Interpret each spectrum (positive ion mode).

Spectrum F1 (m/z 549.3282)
84.0450 / 98 C4H6NO+
84.0814 / 36
86.0970 / 818 C5H12N+
116.0709 / 170 C5H10NO2+
120.0810 / 631
144.0656 / 240 C6H10NO3+
158.0813 / 69 C7H12NO3+
159.0654 / 45 C7H11O4+
176.0918 / 999 C7H14NO4+
199.1806 / 336 C11H23N2O+
227.1755 / 210 C12H23N2O2+
233.1649 / 173 C14H21N2O+
261.1599 / 123 C15H21N2O2+
263.1391 / 43 C14H19N2O3+
289.1759 / 132 C13H25N2O5+
291.1338 / 43 C15H19N2O4+
323.1602 / 534 C16H23N2O5+
374.2445 / 36
-> C28H45N4O7+; most likely C28H44N4O7 as [M+H]+. No structure assigned. Likely class: Polypeptides. Eluted at 6.3 min.

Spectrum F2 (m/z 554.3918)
86.0970 / 524 C5H12N+
116.0709 / 79 C5H10NO2+
120.0811 / 194
146.1176 / 170 C7H16NO2+
169.1336 / 715 C9H17N2O+
180.1019 / 72 C10H14NO2+
183.1493 / 79 C10H19N2O+
185.1650 / 154 C10H21N2O+
197.1286 / 999 C10H17N2O2+
213.1597 / 105 C11H21N2O2+
243.1704 / 197 C12H23N2O3+
259.2016 / 142 C13H27N2O3+
296.1969 / 327 C15H26N3O3+
310.2126 / 211 C16H28N3O3+
381.2864 / 123 C20H37N4O3+ (C8H15NO3 lost)
409.2810 / 174 C21H37N4O4+ (C7H15NO2 lost)
455.3229 / 68 C23H43N4O5+ (C5H9NO lost)
554.3914 / 145 C28H52N5O6+ (precursor)
-> C28H52N5O6+; most likely C28H51N5O6 as [M+H]+. No structure assigned. Eluted at 6.3 min.

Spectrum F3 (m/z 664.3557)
84.0450 / 209 C4H6NO+
86.0970 / 999 C5H12N+
102.0554 / 215 C4H8NO2+
116.0709 / 469 C5H10NO2+
120.0810 / 405
136.0759 / 123 C8H10NO+
176.0918 / 165 C7H14NO4+
180.1019 / 240 C10H14NO2+
181.0608 / 205 C8H9N2O3+
185.1649 / 682 C10H21N2O+
213.0872 / 172 C9H13N2O4+
213.1598 / 477 C11H21N2O2+
215.1390 / 235 C10H19N2O3+
243.1340 / 196 C11H19N2O4+
245.1119 / 499 C8H15N5O4+•
273.1077 / 403 C11H17N2O6+
305.1497 / 242 C16H21N2O4+
342.2022 / 305 C16H28N3O5+
-> C32H50N5O10+; most likely C32H49N5O10 as [M+H]+. No structure assigned. Eluted at 6.4 min.

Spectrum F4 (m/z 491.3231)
84.0450 / 96 C4H6NO+
86.0970 / 891 C5H12N+
116.0709 / 121 C5H10NO2+
120.0810 / 819
144.0656 / 70 C6H10NO3+
146.1176 / 204 C7H16NO2+
171.1492 / 440 C9H19N2O+
176.0918 / 93 C7H14NO4+
180.1019 / 999 C10H14NO2+
185.1649 / 525 C10H21N2O+
199.1442 / 439 C10H19N2O2+
213.1598 / 586 C11H21N2O2+
219.1494 / 324 C13H19N2O+
245.1859 / 168 C12H25N2O3+
247.1443 / 246 C14H19N2O2+
279.1704 / 310 C15H23N2O3+
293.1858 / 287 C16H25N2O3+ (C10H18N2O2 lost)
312.2280 / 119 C16H30N3O3+ (C10H13NO2 lost)
-> C26H43N4O5+; most likely C26H42N4O5 as [M+H]+. No structure assigned. Eluted at 6.4 min.

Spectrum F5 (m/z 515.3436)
84.0450 / 127 C4H6NO+
86.0970 / 999 C5H12N+
98.0605 / 81 C5H8NO+
114.0917 / 135 C6H12NO+
116.0710 / 401 C5H10NO2+
120.0811 / 68
146.1176 / 181 C7H16NO2+
197.1286 / 173 C10H17N2O2+
199.1806 / 285 C11H23N2O+
211.1442 / 163 C11H19N2O2+
227.1755 / 177 C12H23N2O2+
229.1547 / 381 C11H21N2O3+
257.1496 / 454 C12H21N2O4+
259.2016 / 141 C13H27N2O3+
271.1653 / 558 C13H23N2O4+
289.1759 / 66 C13H25N2O5+
356.2621 / 69
370.2339 / 98 C18H32N3O5+ (C7H15NO2 lost)
-> C25H47N4O7+; most likely C25H46N4O7 as [M+H]+. No structure assigned. Eluted at 6.4 min.

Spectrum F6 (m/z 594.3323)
84.0450 / 55 C4H6NO+
86.0970 / 999 C5H12N+
102.0554 / 115 C4H8NO2+
104.0533 / 133 C4H10NS+
113.0714 / 103 C5H9N2O+
116.0709 / 105 C5H10NO2+
120.0810 / 528
130.0864 / 168 C6H12NO2+
161.0744 / 54 C6H13N2OS+
180.1020 / 540 C10H14NO2+
199.1806 / 407 C11H23N2O+
215.1392 / 59 C10H19N2O3+
227.1754 / 165 C12H23N2O2+
233.1651 / 127 C14H21N2O+
261.1598 / 64 C15H21N2O2+
284.1968 / 358 C14H26N3O3+
318.1811 / 72 C17H24N3O3+
339.2391 / 100 C17H31N4O3+
-> C29H48N5O6S+; most likely C29H47N5O6S as [M+H]+. No structure assigned. Eluted at 6.5 min.

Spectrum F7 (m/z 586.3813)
86.0970 / 851 C5H12N+
102.0554 / 160 C4H8NO2+
116.0709 / 386 C5H10NO2+
120.0811 / 118
146.1176 / 437 C7H16NO2+
171.1492 / 818 C9H19N2O+
199.1442 / 827 C10H19N2O2+
201.1234 / 232 C9H17N2O3+
215.1391 / 831 C10H19N2O3+
229.1186 / 340 C10H17N2O4+
229.1541 / 172 C11H21N2O3+
243.1341 / 406 C11H19N2O4+
257.1497 / 141 C12H21N2O4+
259.2015 / 145 C13H27N2O3+
328.1865 / 999 C15H26N3O5+
342.2025 / 172 C16H28N3O5+
413.2762 / 150 C20H37N4O5+ (C8H15NO3 lost)
441.2708 / 119 C21H37N4O6+ (C7H15NO2 lost)
-> C28H52N5O8+; most likely C28H51N5O8 as [M+H]+. No structure assigned. Likely class: Carboxylic acids and derivatives. Eluted at 6.5 min.

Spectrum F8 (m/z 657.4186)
86.0970 / 999 C5H12N+
129.1024 / 64 C6H13N2O+
143.1179 / 73 C7H15N2O+
146.1176 / 278 C7H16NO2+
171.1129 / 67 C8H15N2O2+
183.1129 / 297 C9H15N2O2+
185.1649 / 325 C10H21N2O+
187.0714 / 67 C7H11N2O4+
203.1390 / 102 C9H19N2O3+
213.1597 / 312 C11H21N2O2+
215.1390 / 361 C10H19N2O3+
243.1339 / 441 C11H19N2O4+
270.1812 / 68 C13H24N3O3+
300.1554 / 214 C13H22N3O5+
332.1814 / 68 C14H26N3O6+
399.2238 / 137 C18H31N4O6+
413.2379 / 64
484.3133 / 61 C23H42N5O6+ (C8H15NO3 lost)
-> C31H57N6O9+; most likely C31H56N6O9 as [M+H]+. No structure assigned. Eluted at 6.6 min.

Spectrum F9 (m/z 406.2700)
86.0969 / 650 C5H12N+
120.0809 / 999
146.1175 / 268 C7H16NO2+
233.1647 / 635 C14H21N2O+ (C8H15NO3 lost)
259.2014 / 51 C13H27N2O3+ (C9H9NO lost)
261.1595 / 161 C15H21N2O2+ (C7H15NO2 lost)
-> C22H36N3O4+; most likely C22H35N3O4 as [M+H]+. No structure assigned. Eluted at 6.6 min.

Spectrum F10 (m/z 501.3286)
84.0450 / 77 C4H6NO+
86.0970 / 999 C5H12N+
102.0554 / 90 C4H8NO2+
116.0710 / 267 C5H10NO2+
120.0811 / 47
141.1022 / 46 C7H13N2O+
146.1176 / 347 C7H16NO2+
147.0764 / 52 C5H11N2O3+
169.0974 / 57 C8H13N2O2+
170.1176 / 116 C9H16NO2+
183.1130 / 369 C9H15N2O2+
199.1806 / 39
201.0874 / 31
215.1391 / 956 C10H19N2O3+
243.1340 / 768 C11H19N2O4+
259.2017 / 277 C13H27N2O3+
285.1446 / 93 C13H21N2O5+
356.2184 / 77 C17H30N3O5+ (C7H15NO2 lost)
-> C24H45N4O7+; most likely C24H44N4O7 as [M+H]+. No structure assigned. Likely class: Polypeptides. Eluted at 6.6 min.

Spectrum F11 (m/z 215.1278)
85.0653 / 23
93.0704 / 21
95.0860 / 55 C7H11+ (C4H8O4 lost)
99.0445 / 999 C5H7O2+ (C6H12O2 lost)
109.0652 / 22
109.1015 / 99 C8H13+ (C3H6O4 lost)
115.0393 / 98 C5H7O3+ (C6H12O lost)
119.0858 / 76 C9H11+ (C2H8O4 lost)
123.0806 / 22
127.0755 / 37
131.0704 / 26
137.0961 / 207 C9H13O+ (C2H6O3 lost)
147.0804 / 22
155.1066 / 263 C9H15O2+ (C2H4O2 lost)
165.0910 / 143 C10H13O2+ (CH6O2 lost)
183.1016 / 667 C10H15O3+ (CH4O lost)
197.1172 / 61 C11H17O3+ (H2O lost)
215.1275 / 85 C11H19O4+ (precursor)
-> The ion is C11H19O4+. Likely class: Keto acids and derivatives. Eluted at 6.7 min.

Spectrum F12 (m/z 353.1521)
86.0970 / 34
93.0704 / 23
98.0605 / 78 C5H8NO+
104.0532 / 179 C4H10NS+
119.0857 / 22
120.0810 / 999
121.0650 / 54 C8H9O+
131.0493 / 29
145.1013 / 22
146.0634 / 107 C6H12NOS+
163.0753 / 55 C10H11O2+ (C7H14N2O2S lost)
174.0584 / 29
180.1019 / 762 C10H14NO2+ (C7H11NO2S lost)
353.1555 / 40 C17H25N2O4S+ (precursor)
-> C17H25N2O4S+; most likely C17H24N2O4S as [M+H]+. No structure assigned. Likely class: Carboxylic acids and derivatives. Eluted at 6.7 min.
Ranked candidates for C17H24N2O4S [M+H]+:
  COC(=O)C(Cc1ccccc1)NC(=O)C(CCSC)NC(C)=O (in silico): 23%
  something else: 77%

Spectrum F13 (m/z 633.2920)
86.0970 / 51 C5H12N+
120.0809 / 42
329.1495 / 19
331.1648 / 37 C18H23N2O4+
348.1705 / 59 C21H22N3O2+
363.1938 / 26
408.2282 / 28
420.1913 / 78 C24H26N3O4+
421.1997 / 46
432.2285 / 58 C26H30N3O3+
448.2234 / 39 C26H30N3O4+ (C8H11NO4 lost)
449.2310 / 20
450.2387 / 767 C26H32N3O4+ (C8H9NO4 lost)
494.2285 / 346 C27H32N3O6+ (C7H9NO2 lost)
571.2911 / 41 C33H39N4O5+ (CH2O3 lost)
589.3023 / 25
615.2813 / 182 C34H39N4O7+ (H2O lost)
633.2919 / 999 C34H41N4O8+ (precursor)
-> C34H41N4O8+; most likely C34H40N4O8 as [M+H]+. No structure assigned. Eluted at 6.8 min.

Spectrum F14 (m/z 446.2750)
86.0970 / 176
95.0496 / 206 C6H7O+
115.0756 / 178 C6H11O2+
143.0703 / 352 C7H11O3+
149.0597 / 183 C9H9O2+
163.1117 / 395 C11H15O+
181.1222 / 964 C11H17O2+
191.0702 / 230 C11H11O3+
273.1119 / 234
287.1635 / 181
301.1796 / 360 C19H25O3+ (C3H15NO5 lost)
311.1641 / 195
319.1901 / 488 C19H27O4+ (C3H13NO4 lost)
329.1746 / 786 C20H25O4+ (C2H15NO4 lost)
347.1852 / 509 C20H27O5+ (C2H13NO3 lost)
351.2165 / 355 C20H31O5+ (C2H9NO3 lost)
361.2008 / 999 C21H29O5+ (CH11NO3 lost)
379.2115 / 338 C21H31O6+ (CH9NO2 lost)
-> C22H40NO8+; most likely C22H36O8 as [M+NH4]+. No structure assigned. Eluted at 6.8 min.

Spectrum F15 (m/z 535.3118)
86.0970 / 999 C5H12N+
92.0711 / 346 C3H10NO2+
102.0554 / 85 C4H8NO2+
120.0810 / 479
136.0757 / 145 C8H10NO+
146.1175 / 204 C7H16NO2+
180.1019 / 372 C10H14NO2+
183.1129 / 477 C9H15N2O2+
215.1390 / 666 C10H19N2O3+
233.1648 / 165 C14H21N2O+
243.1339 / 772 C11H19N2O4+
249.1602 / 140 C14H21N2O2+
261.1599 / 87 C15H21N2O2+
275.1600 / 114 C12H23N2O5+
277.1553 / 88 C15H21N2O3+
293.1858 / 234 C16H25N2O3+
463.3610 / 280
481.3716 / 160
-> C27H43N4O7+; most likely C27H42N4O7 as [M+H]+. No structure assigned. Likely class: Polypeptides. Eluted at 6.8 min.

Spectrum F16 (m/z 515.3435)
84.0450 / 102 C4H6NO+
84.0814 / 44 C5H10N+
86.0970 / 999 C5H12N+
102.0554 / 50 C4H8NO2+
116.0710 / 277 C5H10NO2+
120.0811 / 64
146.1177 / 368 C7H16NO2+
152.1071 / 92 C9H14NO+
180.1018 / 35
184.1333 / 96 C10H18NO2+
197.1287 / 198 C10H17N2O2+
199.1807 / 42 C11H23N2O+
211.1443 / 171 C11H19N2O2+
229.1548 / 855 C11H21N2O3+
239.1392 / 117 C12H19N2O3+
257.1497 / 694 C12H21N2O4+
259.2016 / 389 C13H27N2O3+
370.2338 / 88 C18H32N3O5+ (C7H15NO2 lost)
-> C25H47N4O7+; most likely C25H46N4O7 as [M+H]+. No structure assigned. Likely class: Polypeptides. Eluted at 6.8 min.

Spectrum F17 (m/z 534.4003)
81.0705 / 143 C6H9+
86.0970 / 129 C5H12N+
92.0711 / 999 C3H10NO2+
93.0704 / 93 C7H9+
95.0860 / 183 C7H11+
107.0859 / 134 C8H11+
109.1015 / 142 C8H13+
116.0709 / 135 C5H10NO2+
119.0857 / 83 C9H11+
121.1014 / 124 C9H13+
123.1170 / 93 C9H15+
133.1013 / 81 C10H13+
135.1170 / 90 C10H15+
371.2944 / 82 C25H39O2+ (C3H17NO6 lost)
444.3470 / 177 C28H46NO3+ (H10O5 lost)
462.3578 / 730 C28H48NO4+ (H8O4 lost)
480.3684 / 451 C28H50NO5+ (3 H2O lost)
498.3789 / 113 C28H52NO6+ (2 H2O lost)
-> C28H56NO8+; most likely C28H55NO8 as [M+H]+. No structure assigned. Eluted at 6.8 min.

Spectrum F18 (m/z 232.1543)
95.0860 / 116 C7H11+ (C4H11NO4 lost)
99.0445 / 388 C5H7O2+ (C6H15NO2 lost)
109.0288 / 38
109.1015 / 113 C8H13+ (C3H9NO4 lost)
115.0393 / 30
119.0858 / 93 C9H11+ (C2H11NO4 lost)
137.0961 / 346 C9H13O+ (C2H9NO3 lost)
139.0753 / 83 C8H11O2+ (C3H11NO2 lost)
147.0804 / 33
155.1067 / 213 C9H15O2+ (C2H7NO2 lost)
165.0910 / 999 C10H13O2+ (CH9NO2 lost)
169.1223 / 38
172.0867 / 40
183.1016 / 480 C10H15O3+ (CH7NO lost)
197.1172 / 147 C11H17O3+ (H2O + NH3 lost)
200.0699 / 32
201.1121 / 205 C10H17O4+ (CH5N lost)
215.1278 / 371 C11H19O4+ (NH3 lost)
-> The ion is C11H22NO4+. Eluted at 6.8 min.

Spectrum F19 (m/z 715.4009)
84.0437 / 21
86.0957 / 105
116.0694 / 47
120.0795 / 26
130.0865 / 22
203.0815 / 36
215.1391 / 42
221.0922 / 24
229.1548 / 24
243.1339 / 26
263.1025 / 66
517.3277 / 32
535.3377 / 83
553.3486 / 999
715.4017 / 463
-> Unknown. Eluted at 6.8 min.

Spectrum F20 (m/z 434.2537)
86.0970 / 277 C5H12N+
91.0548 / 724 C7H7+
105.0704 / 257 C8H9+
107.0859 / 574 C8H11+
119.0858 / 216 C9H11+
120.0811 / 468
131.0857 / 334 C10H11+
133.1013 / 411 C10H13+
135.0806 / 264 C9H11O+
150.0913 / 296 C9H12NO+
161.0961 / 226 C11H13O+
175.1118 / 202 C12H15O+
179.1067 / 287 C11H15O2+
308.2010 / 285 C21H26NO+ (C3H10O5 lost)
340.2270 / 760 C22H30NO2+ (C2H6O4 lost)
358.2376 / 532 C22H32NO3+ (C2H4O3 lost)
416.2441 / 666 C24H34NO5+ (H2O lost)
434.2550 / 999 C24H36NO6+ (precursor)
-> C24H36NO6+; most likely C24H35NO6 as [M+H]+. No structure assigned. Eluted at 6.9 min.

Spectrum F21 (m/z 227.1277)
81.0705 / 57 C6H9+ (C6H10O4 lost)
93.0704 / 76 C7H9+ (C5H10O4 lost)
96.0813 / 78
107.0859 / 69 C8H11+ (C4H8O4 lost)
111.0444 / 174 C6H7O2+ (C6H12O2 lost)
121.1014 / 351 C9H13+ (C3H6O4 lost)
123.0807 / 58 C8H11O+ (C4H8O3 lost)
123.1170 / 67 C9H15+ (C3H4O4 lost)
131.0856 / 120 C10H11+ (C2H8O4 lost)
133.1012 / 68 C10H13+ (C2H6O4 lost)
139.1118 / 105
149.0961 / 485 C10H13O+ (C2H6O3 lost)
151.1117 / 287 C10H15O+ (C2H4O3 lost)
167.1067 / 999 C10H15O2+ (C2H4O2 lost)
177.0910 / 239 C11H13O2+ (CH6O2 lost)
195.1016 / 611 C11H15O3+ (CH4O lost)
209.1655 / 91
213.1121 / 259
-> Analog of Methyl jasmonate (CCC=CCC1C(=O)CCC1CC(=O)OC); mass difference +1.9793, +O -CH2. 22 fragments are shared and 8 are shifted. So [M+H]+ of C12H18O4. The link is tentative. Eluted at 7.0 min.

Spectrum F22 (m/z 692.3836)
84.0450 / 212 C4H6NO+
86.0970 / 644 C5H12N+
116.0709 / 402 C5H10NO2+
120.0810 / 504
144.0657 / 205 C6H10NO3+
176.0919 / 716 C7H14NO4+
184.1335 / 103 C10H18NO2+
197.1287 / 168 C10H17N2O2+
211.1442 / 373 C11H19N2O2+
229.1548 / 999 C11H21N2O3+
233.1651 / 129 C14H21N2O+
239.1391 / 363 C12H19N2O3+
257.1496 / 633 C12H21N2O4+
263.1389 / 77 C14H19N2O3+
291.1345 / 71 C15H19N2O4+
323.1602 / 364 C16H23N2O5+
352.2232 / 165 C18H30N3O4+
370.2338 / 234 C18H32N3O5+
-> C34H54N5O10+; most likely C34H53N5O10 as [M+H]+. No structure assigned. Likely class: Polypeptides. Eluted at 7.0 min.

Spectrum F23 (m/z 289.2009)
81.0704 / 68 C6H9+
85.0653 / 999 C5H9O+
93.0703 / 50 C7H9+ (C8H20O5 lost)
95.0859 / 68 C7H11+ (C8H18O5 lost)
99.0808 / 37
105.0702 / 41 C8H9+ (C7H20O5 lost)
109.1015 / 35
119.0857 / 48 C9H11+ (C6H18O5 lost)
129.0547 / 32
143.0703 / 45 C7H11O3+ (C8H18O2 lost)
161.1324 / 130 C12H17+ (C3H12O5 lost)
175.1481 / 54 C13H19+ (C2H10O5 lost)
187.1328 / 31
203.1430 / 58 C14H19O+ (CH10O4 lost)
221.1535 / 47 C14H21O2+ (CH8O3 lost)
239.1639 / 40 C14H23O3+ (CH6O2 lost)
253.1797 / 123 C15H25O3+ (2 H2O lost)
271.1905 / 86 C15H27O4+ (H2O lost)
-> C15H29O5+; most likely C15H28O5 as [M+H]+. No structure assigned. Eluted at 7.0 min.

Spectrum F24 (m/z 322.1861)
83.0498 / 639 C5H7O+
87.0446 / 401 C4H7O2+
101.0601 / 999 C5H9O2+
105.0550 / 61 C4H9O3+
115.0757 / 646 C6H11O2+
119.0705 / 408 C5H11O3+
133.0861 / 93 C6H13O3+ (C8H15NO4 lost)
155.0704 / 92 C8H11O3+ (C6H17NO4 lost)
169.0860 / 154 C9H13O3+ (C5H15NO4 lost)
173.0811 / 60 C8H13O4+ (C6H15NO3 lost)
179.0703 / 49
187.0965 / 107 C9H15O4+ (C5H13NO3 lost)
201.1120 / 122 C10H17O4+ (C4H11NO3 lost)
205.1067 / 55 C9H17O5+ (C5H11NO2 lost)
219.1225 / 122 C10H19O5+ (C4H9NO2 lost)
225.0758 / 32
239.0913 / 49
241.0862 / 37
-> C14H28NO7+; most likely C14H24O7 as [M+NH4]+. No structure assigned. Likely class: Carboxylic acids and derivatives. Eluted at 7.0 min.
Ranked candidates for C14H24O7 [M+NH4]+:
  COC(=O)CC(C)OC(=O)CC(C)OC(=O)CC(C)OC: 14%
  CCC(CC(=O)OC(C)CC(=O)OC)OC(=O)CC(C)O (in silico): 3%
  something else: 83%

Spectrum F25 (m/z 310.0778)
78.9677 / 93 CH3S2+
87.0446 / 429 C4H7O2+
88.0221 / 51 C3H6NS+
102.0553 / 32
115.0393 / 999 C5H7O3+ (C6H13NO2S2 lost)
136.0250 / 337
138.0912 / 22
148.0427 / 263 C5H10NO2S+ (C6H10O3S lost)
160.0427 / 170 C6H10NO2S+ (C5H10O3S lost)
165.0039 / 128 C5H9O2S2+ (C6H11NO3 lost)
196.0461 / 222 C6H14NO2S2+ (C5H6O3 lost)
250.0565 / 52 C9H16NO3S2+ (C2H4O2 lost)
261.1123 / 24
262.0743 / 297 C10H16NO5S+ (CH4S lost)
278.0514 / 205 C10H16NO4S2+ (CH4O lost)
-> C11H20NO5S2+; most likely C11H19NO5S2 as [M+H]+. No structure assigned. Likely class: Carboxylic acids and derivatives. Eluted at 7.0 min.

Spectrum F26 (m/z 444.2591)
86.0970 / 76
95.0496 / 74 C6H7O+
109.1016 / 125 C8H13+
115.0757 / 143 C6H11O2+
143.0704 / 203 C7H11O3+
167.0703 / 62 C9H11O3+
207.0652 / 102 C11H11O4+
233.1171 / 68 C14H17O3+
243.1015 / 68 C15H15O3+
259.1328 / 66
289.1071 / 97
299.1637 / 85 C19H23O3+ (C3H15NO5 lost)
309.1485 / 71
327.1591 / 999 C20H23O4+ (C2H15NO4 lost)
345.1696 / 532 C20H25O5+ (C2H13NO3 lost)
359.1854 / 313 C21H27O5+ (CH11NO3 lost)
377.1964 / 179 C21H29O6+ (CH9NO2 lost)
409.2231 / 170 C22H33O7+ (H2O + NH3 lost)
-> C22H38NO8+; most likely C22H34O8 as [M+NH4]+. No structure assigned. Eluted at 7.0 min.

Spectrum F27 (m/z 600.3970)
86.0970 / 604 C5H12N+
102.0553 / 67 C4H8NO2+
146.1176 / 206 C7H16NO2+
170.1176 / 83 C9H16NO2+
183.1130 / 110 C9H15N2O2+
185.1649 / 335 C10H21N2O+
199.1804 / 48 C11H23N2O+
201.1234 / 72 C9H17N2O3+
213.1597 / 284 C11H21N2O2+
215.1390 / 999 C10H19N2O3+
229.1185 / 92 C10H17N2O4+
243.1339 / 703 C11H19N2O4+
259.2016 / 102 C13H27N2O3+
297.1807 / 37
342.2023 / 468 C16H28N3O5+
356.2179 / 120 C17H30N3O5+
427.2919 / 57 C21H39N4O5+ (C8H15NO3 lost)
455.2865 / 67 C22H39N4O6+ (C7H15NO2 lost)
-> C29H54N5O8+; most likely C29H53N5O8 as [M+H]+. No structure assigned. Eluted at 7.0 min.

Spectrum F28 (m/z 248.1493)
87.0446 / 103 C4H7O2+ (C7H15NO3 lost)
97.0653 / 68 C6H9O+ (C5H13NO4 lost)
98.0605 / 77 C5H8NO+ (C6H14O4 lost)
100.0398 / 48 C4H6NO2+ (C7H16O3 lost)
102.0554 / 269 C4H8NO2+ (C7H14O3 lost)
112.0760 / 246 C6H10NO+ (C5H12O4 lost)
115.0392 / 689 C5H7O3+ (C6H15NO2 lost)
124.0759 / 70 C7H10NO+ (C4H12O4 lost)
129.0912 / 52 C7H13O2+ (C4H9NO3 lost)
130.0864 / 999 C6H12NO2+ (C5H10O3 lost)
139.0754 / 98 C8H11O2+ (C3H11NO3 lost)
144.1020 / 708 C7H14NO2+ (C4H8O3 lost)
157.0860 / 52 C8H13O3+ (C3H9NO2 lost)
162.1125 / 103 C7H16NO3+ (C4H6O2 lost)
174.1124 / 68 C8H16NO3+ (C3H6O2 lost)
199.0965 / 197 C10H15O4+ (CH7NO lost)
231.1223 / 30
248.1493 / 391 C11H22NO5+ (precursor)
-> The ion is C11H22NO5+. Eluted at 7.0 min.

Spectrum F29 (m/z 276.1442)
87.0446 / 138 C4H7O2+ (C8H15NO4 lost)
107.0859 / 28
121.1014 / 59 C9H13+ (C3H9NO6 lost)
149.0960 / 39
155.0703 / 999 C8H11O3+ (C4H11NO3 lost)
163.1118 / 46 C11H15O+ (CH7NO5 lost)
165.0914 / 27
173.0811 / 146 C8H13O4+ (C4H9NO2 lost)
181.1223 / 70 C11H17O2+ (CH5NO4 lost)
191.0914 / 38
191.1070 / 34
209.1175 / 39
216.1018 / 196
227.1277 / 95
241.1070 / 71 C12H17O5+ (H2O + NH3 lost)
245.1384 / 152
259.1176 / 994 C12H19O6+ (NH3 lost)
276.1436 / 264 C12H22NO6+ (precursor)
-> The ion is C12H22NO6+. Eluted at 7.0 min.

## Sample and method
Species named by the depositors: Lingulodinium
Acquired on: Q Exactive
Run details: setting: coastal pier, red tide bloom; material: seawater dissolved organic matter (PPL extracted); method: positive mode
Study: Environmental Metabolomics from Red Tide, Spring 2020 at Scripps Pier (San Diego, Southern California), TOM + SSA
